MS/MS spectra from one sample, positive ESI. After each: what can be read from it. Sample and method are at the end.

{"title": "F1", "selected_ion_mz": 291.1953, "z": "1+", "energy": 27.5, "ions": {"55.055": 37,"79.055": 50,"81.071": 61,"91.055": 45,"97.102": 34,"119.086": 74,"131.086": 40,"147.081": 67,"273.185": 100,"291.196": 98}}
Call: Level 3: related to FA 18:4;O, with -H2 (-2.0157 Da). Ion C18H27O3+, neutral C18H26O3. Most simply two fewer hydrogens (one more ring or double bond), position undetermined. The formula is firmer than the structure.
Peak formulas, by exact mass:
- m/z 79.055 C6H7+
- m/z 81.071 C6H9+
- m/z 91.055 C7H7+
- m/z 97.102 C7H13+
- m/z 119.086 C9H11+
- m/z 131.086 C10H11+
- m/z 147.081 C10H11O+
- m/z 273.185 C18H25O2+ (loss of H2O)
- m/z 291.196 C18H27O3+ (precursor)

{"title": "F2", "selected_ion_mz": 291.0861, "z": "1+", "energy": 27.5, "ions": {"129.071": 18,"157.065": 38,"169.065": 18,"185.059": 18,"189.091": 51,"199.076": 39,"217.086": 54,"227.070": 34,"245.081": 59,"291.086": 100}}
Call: Likely formula C15H14O6 ([M+H]+, ion C15H15O6+).
Peak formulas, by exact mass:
- m/z 129.071 C10H9+
- m/z 157.065 C11H9O+
- m/z 169.065 C12H9O+
- m/z 185.059 C12H9O2+
- m/z 189.091 C12H13O2+
- m/z 199.076 C13H11O2+ (loss of C2H4O4)
- m/z 217.086 C13H13O3+ (loss of C2H2O3)
- m/z 227.070 C14H11O3+ (loss of CH2O2 + H2O)
- m/z 245.081 C14H13O4+ (loss of CH2O2)
- m/z 291.086 C15H15O6+ (precursor)

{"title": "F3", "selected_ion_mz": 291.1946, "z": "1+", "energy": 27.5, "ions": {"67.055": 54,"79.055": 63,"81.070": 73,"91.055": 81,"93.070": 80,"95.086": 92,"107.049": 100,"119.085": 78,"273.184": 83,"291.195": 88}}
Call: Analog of FA 18:4;O; mass difference -2.0157, -H2. So [M+H]+ of C18H26O3. Suggests two fewer hydrogens (one more ring or double bond). The link is tentative.
Peak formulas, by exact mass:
- m/z 67.055 C5H7+
- m/z 79.055 C6H7+
- m/z 81.070 C6H9+
- m/z 91.055 C7H7+
- m/z 93.070 C7H9+
- m/z 95.086 C7H11+
- m/z 107.049 C7H7O+
- m/z 119.085 C9H11+
- m/z 273.184 C18H25O2+ (loss of H2O)
- m/z 291.195 C18H27O3+ (precursor)

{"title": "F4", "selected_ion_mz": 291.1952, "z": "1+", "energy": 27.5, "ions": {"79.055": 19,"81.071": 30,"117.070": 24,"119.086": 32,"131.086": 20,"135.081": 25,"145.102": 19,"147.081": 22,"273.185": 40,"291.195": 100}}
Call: Ion formula C18H27O3+; adduct and structure open.
Peak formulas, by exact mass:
- m/z 79.055 C6H7+
- m/z 81.071 C6H9+
- m/z 117.070 C9H9+
- m/z 119.086 C9H11+
- m/z 131.086 C10H11+
- m/z 135.081 C9H11O+
- m/z 145.102 C11H13+
- m/z 147.081 C10H11O+
- m/z 273.185 C18H25O2+ (loss of H2O)
- m/z 291.195 C18H27O3+ (precursor)

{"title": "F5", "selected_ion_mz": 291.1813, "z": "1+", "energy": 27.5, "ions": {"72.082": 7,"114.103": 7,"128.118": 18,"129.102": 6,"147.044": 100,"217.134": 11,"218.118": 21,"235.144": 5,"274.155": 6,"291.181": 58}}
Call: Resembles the [M+H]+ spectrum of Coumaroyl agmatine (NC(N)=NCCCCNC(=O)C=Cc1ccc(O)cc1, m/z 277.1659); the precursor differs by +CH2. Likely C15H22N4O2, observed as [M+H]+. Treat the relationship as a lead only. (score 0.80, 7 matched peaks).
Peak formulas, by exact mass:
- m/z 72.082 C4H10N+
- m/z 114.103 C5H12N3+
- m/z 128.118 C6H14N3+
- m/z 129.102 C6H13N2O+
- m/z 147.044 C9H7O2+
- m/z 217.134 C13H17N2O+ (loss of C2H6N2O)
- m/z 218.118 C13H16NO2+ (loss of C2H7N3)
- m/z 235.144 C13H19N2O2+ (loss of C2H4N2)
- m/z 274.155 C15H20N3O2+ (loss of NH3)
- m/z 291.181 C15H23N4O2+ (precursor)

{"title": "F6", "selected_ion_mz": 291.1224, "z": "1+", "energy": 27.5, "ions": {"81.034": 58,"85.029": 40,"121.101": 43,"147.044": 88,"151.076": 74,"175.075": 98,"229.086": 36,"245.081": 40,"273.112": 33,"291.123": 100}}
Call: Ion formula C16H19O5+; adduct and structure open.
Peak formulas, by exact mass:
- m/z 81.034 C5H5O+
- m/z 85.029 C4H5O2+
- m/z 121.101 C9H13+
- m/z 147.044 C9H7O2+
- m/z 151.076 C9H11O2+
- m/z 175.075 C11H11O2+
- m/z 229.086 C14H13O3+ (loss of C2H6O2)
- m/z 245.081 C14H13O4+ (loss of C2H6O)
- m/z 273.112 C16H17O4+ (loss of H2O)
- m/z 291.123 C16H19O5+ (precursor)

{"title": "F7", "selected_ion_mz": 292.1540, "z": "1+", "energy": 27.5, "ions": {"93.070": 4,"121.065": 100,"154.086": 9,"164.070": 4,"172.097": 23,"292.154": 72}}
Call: Ion formula C16H22NO4+; adduct and structure open.
Peak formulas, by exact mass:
- m/z 121.065 C8H9O+
- m/z 154.086 C8H12NO2+
- m/z 164.070 C9H10NO2+
- m/z 172.097 C8H14NO3+
- m/z 292.154 C16H22NO4+ (precursor)

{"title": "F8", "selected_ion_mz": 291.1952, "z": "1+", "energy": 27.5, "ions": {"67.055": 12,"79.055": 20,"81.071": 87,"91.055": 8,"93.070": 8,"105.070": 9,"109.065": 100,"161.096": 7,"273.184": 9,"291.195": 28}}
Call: Ion formula C18H27O3+; adduct and structure open.
Peak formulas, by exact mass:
- m/z 67.055 C5H7+
- m/z 79.055 C6H7+
- m/z 81.071 C6H9+
- m/z 91.055 C7H7+
- m/z 93.070 C7H9+
- m/z 105.070 C8H9+
- m/z 109.065 C7H9O+
- m/z 161.096 C11H13O+
- m/z 273.184 C18H25O2+ (loss of H2O)
- m/z 291.195 C18H27O3+ (precursor)

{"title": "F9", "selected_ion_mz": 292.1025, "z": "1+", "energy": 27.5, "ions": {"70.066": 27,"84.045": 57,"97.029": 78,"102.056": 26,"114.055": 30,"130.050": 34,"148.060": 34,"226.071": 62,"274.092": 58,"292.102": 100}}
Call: Ion formula C11H18NO8+; adduct and structure open. Class: Carboxylic acids and derivatives.
Peak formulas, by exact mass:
- m/z 70.066 C4H8N+
- m/z 84.045 C4H6NO+
- m/z 97.029 C5H5O2+
- m/z 102.056 C4H8NO2+
- m/z 114.055 C5H8NO2+
- m/z 130.050 C5H8NO3+
- m/z 148.060 C5H10NO4+
- m/z 226.071 C10H12NO5+ (loss of CH6O3)
- m/z 274.092 C11H16NO7+ (loss of H2O)
- m/z 292.102 C11H18NO8+ (precursor)

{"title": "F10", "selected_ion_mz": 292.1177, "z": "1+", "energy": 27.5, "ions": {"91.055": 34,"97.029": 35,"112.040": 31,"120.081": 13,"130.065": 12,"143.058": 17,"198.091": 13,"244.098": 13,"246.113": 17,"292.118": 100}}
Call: Best ion formula, uncertain: C15H18NO5+.
Peak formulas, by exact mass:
- m/z 91.055 C7H7+
- m/z 97.029 C5H5O2+
- m/z 112.040 C5H6NO2+
- m/z 120.081 C8H10N+
- m/z 130.065 C9H8N+
- m/z 198.091 C13H12NO+ (loss of C2H6O4)
- m/z 244.098 C14H14NO3+ (loss of CH4O2)
- m/z 246.113 C14H16NO3+ (loss of CH2O2)
- m/z 292.118 C15H18NO5+ (precursor)

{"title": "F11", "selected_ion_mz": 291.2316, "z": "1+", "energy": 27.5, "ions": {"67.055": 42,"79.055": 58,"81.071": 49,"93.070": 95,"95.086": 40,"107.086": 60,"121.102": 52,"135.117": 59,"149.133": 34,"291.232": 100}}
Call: Ion formula C19H31O2+; adduct and structure open. Class: Fatty Acyls.
Peak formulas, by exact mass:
- m/z 67.055 C5H7+
- m/z 79.055 C6H7+
- m/z 81.071 C6H9+
- m/z 93.070 C7H9+
- m/z 95.086 C7H11+
- m/z 107.086 C8H11+
- m/z 121.102 C9H13+
- m/z 135.117 C10H15+
- m/z 149.133 C11H17+
- m/z 291.232 C19H31O2+ (precursor)

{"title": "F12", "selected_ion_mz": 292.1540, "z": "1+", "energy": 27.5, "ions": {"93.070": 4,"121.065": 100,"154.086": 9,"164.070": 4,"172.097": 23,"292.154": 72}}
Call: Ion formula C16H22NO4+; adduct and structure open.
Peak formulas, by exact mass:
- m/z 121.065 C8H9O+
- m/z 154.086 C8H12NO2+
- m/z 164.070 C9H10NO2+
- m/z 172.097 C8H14NO3+
- m/z 292.154 C16H22NO4+ (precursor)

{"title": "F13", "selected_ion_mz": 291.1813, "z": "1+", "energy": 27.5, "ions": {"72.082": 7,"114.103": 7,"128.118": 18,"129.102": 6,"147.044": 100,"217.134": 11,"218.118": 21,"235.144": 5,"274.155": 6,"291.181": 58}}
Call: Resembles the [M+H]+ spectrum of Coumaroyl agmatine (NC(N)=NCCCCNC(=O)C=Cc1ccc(O)cc1, m/z 277.1659); the precursor differs by +CH2. Formula C15H22N4O2, [M+H]+. Treat the relationship as a lead only. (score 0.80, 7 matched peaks).
Peak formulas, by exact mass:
- m/z 72.082 C4H10N+
- m/z 114.103 C5H12N3+
- m/z 128.118 C6H14N3+
- m/z 129.102 C6H13N2O+
- m/z 147.044 C9H7O2+
- m/z 217.134 C13H17N2O+ (loss of C2H6N2O)
- m/z 218.118 C13H16NO2+ (loss of C2H7N3)
- m/z 235.144 C13H19N2O2+ (loss of C2H4N2)
- m/z 274.155 C15H20N3O2+ (loss of NH3)
- m/z 291.181 C15H23N4O2+ (precursor)

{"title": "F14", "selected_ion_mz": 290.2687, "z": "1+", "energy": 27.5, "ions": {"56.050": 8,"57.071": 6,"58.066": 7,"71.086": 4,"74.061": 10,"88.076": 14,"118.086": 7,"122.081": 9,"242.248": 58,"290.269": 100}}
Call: Likely formula C16H35NO3 ([M+H]+, ion C16H36NO3+). Class: Organonitrogen compounds.
Peak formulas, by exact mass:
- m/z 56.050 C3H6N+
- m/z 57.071 C4H9+
- m/z 58.066 C3H8N+
- m/z 71.086 C5H11+
- m/z 74.061 C3H8NO+
- m/z 88.076 C4H10NO+
- m/z 118.086 C5H12NO2+
- m/z 122.081 C4H12NO3+
- m/z 242.248 C15H32NO+ (loss of CH4O2)
- m/z 290.269 C16H36NO3+ (precursor)
Ranked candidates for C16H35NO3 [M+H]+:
- N,N-bis(2-hydroxyethyl)dodecan-1-amine oxide, CCCCCCCCCCCC[N+]([O-])(CCO)CCO (49%)
- not listed (51%)

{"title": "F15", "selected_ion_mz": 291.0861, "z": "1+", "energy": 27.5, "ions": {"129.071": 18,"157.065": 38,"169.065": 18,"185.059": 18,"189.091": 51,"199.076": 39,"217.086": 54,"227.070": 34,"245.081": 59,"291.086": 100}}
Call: Likely formula C15H14O6 ([M+H]+, ion C15H15O6+).
Peak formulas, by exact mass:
- m/z 129.071 C10H9+
- m/z 157.065 C11H9O+
- m/z 169.065 C12H9O+
- m/z 185.059 C12H9O2+
- m/z 189.091 C12H13O2+
- m/z 199.076 C13H11O2+ (loss of C2H4O4)
- m/z 217.086 C13H13O3+ (loss of C2H2O3)
- m/z 227.070 C14H11O3+ (loss of CH2O2 + H2O)
- m/z 245.081 C14H13O4+ (loss of CH2O2)
- m/z 291.086 C15H15O6+ (precursor)

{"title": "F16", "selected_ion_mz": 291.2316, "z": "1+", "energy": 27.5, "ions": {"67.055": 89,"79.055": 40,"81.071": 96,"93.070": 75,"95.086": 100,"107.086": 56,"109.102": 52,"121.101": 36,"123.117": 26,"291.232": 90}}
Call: Ion formula C19H31O2+; adduct and structure open.
Peak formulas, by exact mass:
- m/z 67.055 C5H7+
- m/z 79.055 C6H7+
- m/z 81.071 C6H9+
- m/z 93.070 C7H9+
- m/z 95.086 C7H11+
- m/z 107.086 C8H11+
- m/z 109.102 C8H13+
- m/z 121.101 C9H13+
- m/z 123.117 C9H15+
- m/z 291.232 C19H31O2+ (precursor)

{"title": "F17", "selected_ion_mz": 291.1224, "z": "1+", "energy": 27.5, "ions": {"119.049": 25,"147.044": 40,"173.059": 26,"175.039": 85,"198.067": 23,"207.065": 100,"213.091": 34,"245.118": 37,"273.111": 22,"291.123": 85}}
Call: Ion formula C16H19O5+; adduct and structure open.
Peak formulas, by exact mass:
- m/z 119.049 C8H7O+
- m/z 147.044 C9H7O2+
- m/z 173.059 C11H9O2+
- m/z 175.039 C10H7O3+
- m/z 198.067 C13H10O2+•
- m/z 207.065 C11H11O4+ (loss of C5H8O)
- m/z 213.091 C14H13O2+ (loss of C2H6O3)
- m/z 245.118 C15H17O3+ (loss of CH2O2)
- m/z 291.123 C16H19O5+ (precursor)

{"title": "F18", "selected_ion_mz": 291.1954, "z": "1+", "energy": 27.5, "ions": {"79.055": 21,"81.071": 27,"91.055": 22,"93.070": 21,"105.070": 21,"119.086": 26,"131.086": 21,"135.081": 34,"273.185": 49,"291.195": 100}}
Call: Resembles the [M+H-H2O]+ spectrum of FA 18:3;O2 (m/z 293.2111); the precursor differs by -H2. That gives C18H27O3+. The link is tentative.
Peak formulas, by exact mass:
- m/z 79.055 C6H7+
- m/z 81.071 C6H9+
- m/z 91.055 C7H7+
- m/z 93.070 C7H9+
- m/z 105.070 C8H9+
- m/z 119.086 C9H11+
- m/z 131.086 C10H11+
- m/z 135.081 C9H11O+
- m/z 273.185 C18H25O2+ (loss of H2O)
- m/z 291.195 C18H27O3+ (precursor)

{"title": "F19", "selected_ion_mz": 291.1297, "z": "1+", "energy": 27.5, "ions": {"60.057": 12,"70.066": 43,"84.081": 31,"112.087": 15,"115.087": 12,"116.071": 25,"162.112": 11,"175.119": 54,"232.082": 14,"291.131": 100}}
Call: Likely formula C10H18N4O6 ([M+H]+, ion C10H19N4O6+). Class: Carboxylic acids and derivatives.
Peak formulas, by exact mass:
- m/z 70.066 C4H8N+
- m/z 84.081 C5H10N+
- m/z 112.087 C5H10N3+
- m/z 115.087 C5H11N2O+
- m/z 116.071 C5H10NO2+
- m/z 162.112 C7H16NO3+
- m/z 175.119 C6H15N4O2+
- m/z 232.082 C9H14NO6+ (loss of CH5N3)
- m/z 291.131 C10H19N4O6+ (precursor)

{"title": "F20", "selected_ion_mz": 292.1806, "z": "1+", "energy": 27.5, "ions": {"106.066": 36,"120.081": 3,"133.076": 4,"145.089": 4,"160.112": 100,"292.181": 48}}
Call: Ion formula C19H22N3+; adduct and structure open.
Peak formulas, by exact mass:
- m/z 106.066 C7H8N+
- m/z 133.076 C8H9N2+
- m/z 160.112 C11H14N+
- m/z 292.181 C19H22N3+ (precursor)
Ranked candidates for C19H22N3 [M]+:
- CN(N=CC1=[N+](C)c2ccccc2C1(C)C)c1ccccc1 (30%)
- not listed (70%)

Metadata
Species named by the depositors: Coptis chinensis
MS platform: Q Exactive
Title: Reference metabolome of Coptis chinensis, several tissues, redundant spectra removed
